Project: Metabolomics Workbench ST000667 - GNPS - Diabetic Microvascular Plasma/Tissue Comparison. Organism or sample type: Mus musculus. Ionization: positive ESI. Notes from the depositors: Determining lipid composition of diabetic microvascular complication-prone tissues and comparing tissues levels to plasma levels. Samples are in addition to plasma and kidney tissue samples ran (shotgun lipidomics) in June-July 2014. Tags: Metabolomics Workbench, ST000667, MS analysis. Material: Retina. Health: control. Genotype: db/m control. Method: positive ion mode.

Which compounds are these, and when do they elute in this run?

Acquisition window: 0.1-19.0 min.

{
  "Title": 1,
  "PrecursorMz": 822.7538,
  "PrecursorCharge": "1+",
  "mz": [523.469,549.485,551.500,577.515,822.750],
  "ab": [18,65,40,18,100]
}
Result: triacylglycerol; TG 48:1; C51H96O6; [M+NH4]+. Only the total of carbons and double bonds is known. It comes off at 10.4 min.

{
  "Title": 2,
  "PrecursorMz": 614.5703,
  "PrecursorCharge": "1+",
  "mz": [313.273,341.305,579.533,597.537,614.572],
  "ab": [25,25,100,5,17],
  "label": ["C19H37O3+","C21H41O3+","C37H71O4+ (H2O + NH3 lost)","","C37H76NO5+ (precursor)"]
}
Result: Head-group and chain ions give diacylglycerol: DG 16:0_18:0, C37H72O5, [M+NH4]+. It comes off at 8.5 min.

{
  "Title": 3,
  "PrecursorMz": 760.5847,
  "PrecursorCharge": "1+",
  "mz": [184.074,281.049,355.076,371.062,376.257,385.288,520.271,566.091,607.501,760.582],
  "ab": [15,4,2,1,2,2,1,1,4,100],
  "label": ["C5H15NO4P+","","","","","","","","","C42H83NO8P+ (precursor)"]
}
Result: Level 3: PC 34:1 | C42H82NO8P | [M+H]+. It comes off at 9.1 min.

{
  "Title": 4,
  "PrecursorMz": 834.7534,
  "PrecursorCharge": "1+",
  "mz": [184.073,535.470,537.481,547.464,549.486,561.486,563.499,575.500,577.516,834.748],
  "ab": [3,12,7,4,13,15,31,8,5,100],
  "label": ["","C34H63O4+","","","C35H65O4+","C36H65O4+","","","","C52H100NO6+ (precursor)"]
}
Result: [M+NH4]+ of TG 49:2, C52H96O6 (rule-based lipid annotation). Sum composition; the individual chains are not resolved. It comes off at 10.4 min.

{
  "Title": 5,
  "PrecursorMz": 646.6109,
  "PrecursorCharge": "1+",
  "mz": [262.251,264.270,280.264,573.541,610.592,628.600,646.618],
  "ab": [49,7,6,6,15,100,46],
  "label": ["","C18H34N+","C18H34NO+","","C42H76NO+ (2 H2O lost)","C42H78NO2+ (H2O lost)","C42H80NO3+ (precursor)"]
}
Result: Ion C42H80NO3+, likely [M+H]+ of C42H79NO3; structure open. Likely class: Sphingolipids. Estimated probability 0.99. It comes off at 8.2 min.

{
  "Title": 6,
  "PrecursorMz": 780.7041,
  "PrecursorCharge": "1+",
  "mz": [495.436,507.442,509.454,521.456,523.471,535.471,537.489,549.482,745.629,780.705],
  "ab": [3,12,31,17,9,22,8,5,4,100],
  "label": ["","C32H59O4+","","C33H61O4+","C33H63O4+","C34H63O4+","C34H65O4+","","","C48H94NO6+ (precursor)"]
}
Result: [M+NH4]+ of TG 45:1, C48H90O6 (rule-based lipid annotation). Sum composition; the individual chains are not resolved. It comes off at 10.0 min.

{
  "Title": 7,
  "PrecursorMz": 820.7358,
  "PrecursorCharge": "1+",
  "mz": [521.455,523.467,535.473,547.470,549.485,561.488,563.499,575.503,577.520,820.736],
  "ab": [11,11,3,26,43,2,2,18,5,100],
  "label": ["C33H61O4+","","C34H63O4+","C35H63O4+","","C36H65O4+","","C37H67O4+","C37H69O4+","C51H98NO6+ (precursor)"]
}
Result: triacylglycerol; TG 48:2; C51H94O6; [M+NH4]+. It comes off at 10.2 min.

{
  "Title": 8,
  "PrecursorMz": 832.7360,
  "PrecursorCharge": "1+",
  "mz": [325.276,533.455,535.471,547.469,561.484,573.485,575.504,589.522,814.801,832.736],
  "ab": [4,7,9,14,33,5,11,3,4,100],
  "label": ["C23H35N+•","C34H61O4+","C34H63O4+","","","C37H65O4+","C37H67O4+","C38H69O4+","","C52H98NO6+ (precursor)"]
}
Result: triacylglycerol; TG 49:3; C52H94O6; [M+NH4]+. It comes off at 10.1 min.

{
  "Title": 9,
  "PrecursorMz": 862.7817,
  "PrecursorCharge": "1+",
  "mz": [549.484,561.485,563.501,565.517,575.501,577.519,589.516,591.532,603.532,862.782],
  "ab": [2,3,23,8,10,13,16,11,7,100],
  "label": ["","","C36H67O4+","C36H69O4+","C37H67O4+","C37H69O4+","C38H69O4+","C38H71O4+","C39H71O4+","C54H104NO6+ (precursor)"]
}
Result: triacylglycerol; TG 51:2; C54H100O6; [M+NH4]+. It comes off at 10.6 min.

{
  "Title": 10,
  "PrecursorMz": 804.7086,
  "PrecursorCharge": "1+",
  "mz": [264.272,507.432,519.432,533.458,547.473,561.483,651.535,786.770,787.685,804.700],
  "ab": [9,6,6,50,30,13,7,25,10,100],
  "label": ["","","","C34H61O4+","C35H63O4+","","","","C50H91O6+ (NH3 lost)","C50H94NO6+ (precursor)"]
}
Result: Lipid: TG 47:3 (C50H90O6, [M+NH4]+). It comes off at 9.9 min.

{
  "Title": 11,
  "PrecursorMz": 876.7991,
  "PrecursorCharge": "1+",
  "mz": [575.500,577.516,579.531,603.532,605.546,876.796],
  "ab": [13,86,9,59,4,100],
  "label": ["","C37H69O4+","","C39H71O4+","","C55H106NO6+ (precursor)"]
}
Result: [M+NH4]+ of TG 52:2, C55H102O6 (rule-based lipid annotation). Sum composition; the individual chains are not resolved. It comes off at 10.7 min.

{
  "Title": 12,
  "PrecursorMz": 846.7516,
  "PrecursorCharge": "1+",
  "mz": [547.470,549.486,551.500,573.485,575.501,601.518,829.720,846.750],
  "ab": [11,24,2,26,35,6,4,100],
  "label": ["C35H63O4+","C35H65O4+","","C37H65O4+","C37H67O4+","C39H69O4+","","C53H100NO6+ (precursor)"]
}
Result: [M+NH4]+ of TG 50:3, C53H96O6 (rule-based lipid annotation). Only the total of carbons and double bonds is known. It comes off at 10.2 min.

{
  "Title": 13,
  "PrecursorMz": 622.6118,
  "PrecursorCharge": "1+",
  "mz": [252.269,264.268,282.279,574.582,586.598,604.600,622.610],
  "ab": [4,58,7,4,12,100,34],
  "label": ["C17H34N+","C18H34N+","C18H36NO+","","","C40H78NO2+ (H2O lost)","C40H80NO3+ (precursor)"]
}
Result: ceramide; Cer 18:1;O2/22:0; C40H79NO3; [M+H]+. It comes off at 8.6 min.

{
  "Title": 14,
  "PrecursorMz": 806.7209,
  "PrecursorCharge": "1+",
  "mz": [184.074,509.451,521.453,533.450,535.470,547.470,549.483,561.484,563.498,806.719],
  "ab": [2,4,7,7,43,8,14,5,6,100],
  "label": ["","","","","C34H63O4+","C35H63O4+","","","","C50H96NO6+ (precursor)"]
}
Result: Lipid: TG 47:2 (C50H92O6, [M+NH4]+). Sum composition; the individual chains are not resolved. It comes off at 10.1 min.

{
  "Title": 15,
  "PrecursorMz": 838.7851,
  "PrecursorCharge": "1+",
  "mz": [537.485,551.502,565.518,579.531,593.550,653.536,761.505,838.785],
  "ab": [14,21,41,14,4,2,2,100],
  "label": ["","C35H67O4+","C36H69O4+","","C38H73O4+","","","C52H104NO6+ (precursor)"]
}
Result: Lipid: TG 49:0 (C52H100O6, [M+NH4]+). It comes off at 10.7 min.

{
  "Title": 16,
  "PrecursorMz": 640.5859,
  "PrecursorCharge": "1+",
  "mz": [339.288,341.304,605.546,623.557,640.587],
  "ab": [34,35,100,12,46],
  "label": ["C21H39O3+","C21H41O3+","","","C39H78NO5+ (precursor)"]
}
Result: Lipid: DG 18:0_18:1 (C39H74O5, [M+NH4]+). It comes off at 8.6 min.

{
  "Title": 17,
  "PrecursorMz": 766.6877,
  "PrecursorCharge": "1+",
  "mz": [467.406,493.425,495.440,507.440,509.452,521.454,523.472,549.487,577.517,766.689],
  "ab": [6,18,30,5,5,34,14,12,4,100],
  "label": ["","C31H57O4+","C31H59O4+","C32H59O4+","","C33H61O4+","C33H63O4+","C35H65O4+","C37H69O4+ (C10H23NO2 lost)","C47H92NO6+ (precursor)"]
}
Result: triacylglycerol; TG 44:1; C47H88O6; [M+NH4]+. It comes off at 9.9 min.

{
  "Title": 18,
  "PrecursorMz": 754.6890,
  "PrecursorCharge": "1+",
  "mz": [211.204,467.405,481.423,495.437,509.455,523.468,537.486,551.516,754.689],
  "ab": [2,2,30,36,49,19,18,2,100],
  "label": ["","","C30H57O4+","","C32H61O4+","","C34H65O4+","","C46H92NO6+ (precursor)"]
}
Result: [M+NH4]+ of TG 43:0, C46H88O6 (rule-based lipid annotation). Sum composition; the individual chains are not resolved. It comes off at 9.9 min.

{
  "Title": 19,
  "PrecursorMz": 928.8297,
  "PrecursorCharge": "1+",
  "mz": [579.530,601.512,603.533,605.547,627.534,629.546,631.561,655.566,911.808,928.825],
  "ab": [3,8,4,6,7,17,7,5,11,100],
  "label": ["","","C39H71O4+","","C41H71O4+","","","C43H75O4+","C59H107O6+ (NH3 lost)","C59H110NO6+ (precursor)"]
}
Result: Level 3: TG 56:4 | C59H106O6 | [M+NH4]+. Only the total of carbons and double bonds is known. It comes off at 10.8 min.

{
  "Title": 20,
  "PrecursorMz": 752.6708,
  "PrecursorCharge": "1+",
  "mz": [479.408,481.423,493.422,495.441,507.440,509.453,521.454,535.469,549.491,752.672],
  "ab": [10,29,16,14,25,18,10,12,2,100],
  "label": ["C30H55O4+","C30H57O4+","","C31H59O4+","C32H59O4+","","","C34H63O4+","C35H65O4+","C46H90NO6+ (precursor)"]
}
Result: triacylglycerol; TG 43:1; C46H86O6; [M+NH4]+. Only the total of carbons and double bonds is known. It comes off at 9.7 min.

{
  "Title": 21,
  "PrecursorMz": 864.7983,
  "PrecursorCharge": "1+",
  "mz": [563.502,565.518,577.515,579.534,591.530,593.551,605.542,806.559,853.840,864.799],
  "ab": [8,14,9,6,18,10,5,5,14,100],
  "label": ["C36H67O4+","C36H69O4+","","C37H71O4+","","C38H73O4+","","","","C54H106NO6+ (precursor)"]
}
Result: Lipid: TG 51:1 (C54H102O6, [M+NH4]+). Only the total of carbons and double bonds is known. It comes off at 10.8 min.

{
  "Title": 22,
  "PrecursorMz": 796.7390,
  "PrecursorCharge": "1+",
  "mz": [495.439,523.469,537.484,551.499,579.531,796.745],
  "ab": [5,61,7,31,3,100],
  "label": ["C31H59O4+","C33H63O4+","","","","C49H98NO6+ (precursor)"]
}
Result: triacylglycerol; TG 46:0; C49H94O6; [M+NH4]+. It comes off at 10.4 min.

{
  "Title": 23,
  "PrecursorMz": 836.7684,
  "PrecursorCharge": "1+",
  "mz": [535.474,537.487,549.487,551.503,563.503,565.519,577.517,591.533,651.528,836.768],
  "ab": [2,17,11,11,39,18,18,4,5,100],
  "label": ["C34H63O4+","C34H65O4+","C35H65O4+","C35H67O4+","C36H67O4+","C36H69O4+","C37H69O4+","C38H71O4+","","C52H102NO6+ (precursor)"]
}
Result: Lipid: TG 49:1 (C52H98O6, [M+NH4]+). Sum composition; the individual chains are not resolved. It comes off at 10.5 min.

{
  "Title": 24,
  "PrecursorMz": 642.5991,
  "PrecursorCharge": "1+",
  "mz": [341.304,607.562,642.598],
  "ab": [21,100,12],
  "label": ["C21H41O3+","","C39H80NO5+ (precursor)"]
}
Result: [M+NH4]+ of DG 18:0_18:0, C39H76O5 (rule-based lipid annotation). The spectrum gives chain length, not branching or attachment site. It comes off at 9.0 min.

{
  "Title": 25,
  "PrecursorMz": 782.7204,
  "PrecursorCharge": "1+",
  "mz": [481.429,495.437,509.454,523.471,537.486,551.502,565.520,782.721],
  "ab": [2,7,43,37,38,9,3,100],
  "label": ["","","C32H61O4+","C33H63O4+","C34H65O4+","C35H67O4+","C36H69O4+","C48H96NO6+ (precursor)"]
}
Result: [M+NH4]+ of TG 45:0, C48H92O6 (rule-based lipid annotation). Sum composition; the individual chains are not resolved. It comes off at 10.2 min.

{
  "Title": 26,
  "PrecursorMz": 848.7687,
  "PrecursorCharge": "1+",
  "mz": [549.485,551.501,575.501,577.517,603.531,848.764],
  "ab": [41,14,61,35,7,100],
  "label": ["C35H65O4+","C35H67O4+","C37H67O4+","C37H69O4+","","C53H102NO6+ (precursor)"]
}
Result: [M+NH4]+ of TG 50:2, C53H98O6 (rule-based lipid annotation). It comes off at 10.4 min.

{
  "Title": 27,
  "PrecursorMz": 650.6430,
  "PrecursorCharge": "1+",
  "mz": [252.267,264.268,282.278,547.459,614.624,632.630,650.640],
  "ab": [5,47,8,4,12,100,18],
  "label": ["","C18H34N+","C18H36NO+","","C42H80NO+ (2 H2O lost)","","C42H84NO3+ (precursor)"]
}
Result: Cer 18:1;O2/24:0, C42H83NO3, [M+H]+; ceramide by its class-specific fragments. Double-bond positions are not determined. It comes off at 9.0 min.

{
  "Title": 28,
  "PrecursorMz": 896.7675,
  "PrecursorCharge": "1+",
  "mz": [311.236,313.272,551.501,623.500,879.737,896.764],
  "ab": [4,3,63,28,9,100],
  "label": ["C22H31O+","C19H37O3+","C35H67O4+","C41H67O4+","","C57H102NO6+ (precursor)"]
}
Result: triacylglycerol; TG 54:6; C57H98O6; [M+NH4]+. It comes off at 10.3 min.

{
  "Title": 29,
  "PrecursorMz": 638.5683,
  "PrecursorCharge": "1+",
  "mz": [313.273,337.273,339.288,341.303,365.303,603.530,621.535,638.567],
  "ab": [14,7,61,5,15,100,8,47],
  "label": ["C19H37O3+","C21H37O3+","C21H39O3+","","","","","C39H76NO5+ (precursor)"]
}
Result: Lipid: DG 18:1_18:1 (C39H72O5, [M+NH4]+). Double-bond positions are not determined. It comes off at 8.1 min.

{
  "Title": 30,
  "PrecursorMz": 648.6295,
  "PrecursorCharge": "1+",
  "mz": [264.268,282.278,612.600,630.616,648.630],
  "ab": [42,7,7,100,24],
  "label": ["C18H34N+","","","C42H80NO2+ (H2O lost)","C42H82NO3+ (precursor)"]
}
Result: [M+H]+ of Cer 18:1;O2/24:1, C42H81NO3 (rule-based lipid annotation). Double-bond positions are not determined. It comes off at 8.6 min.
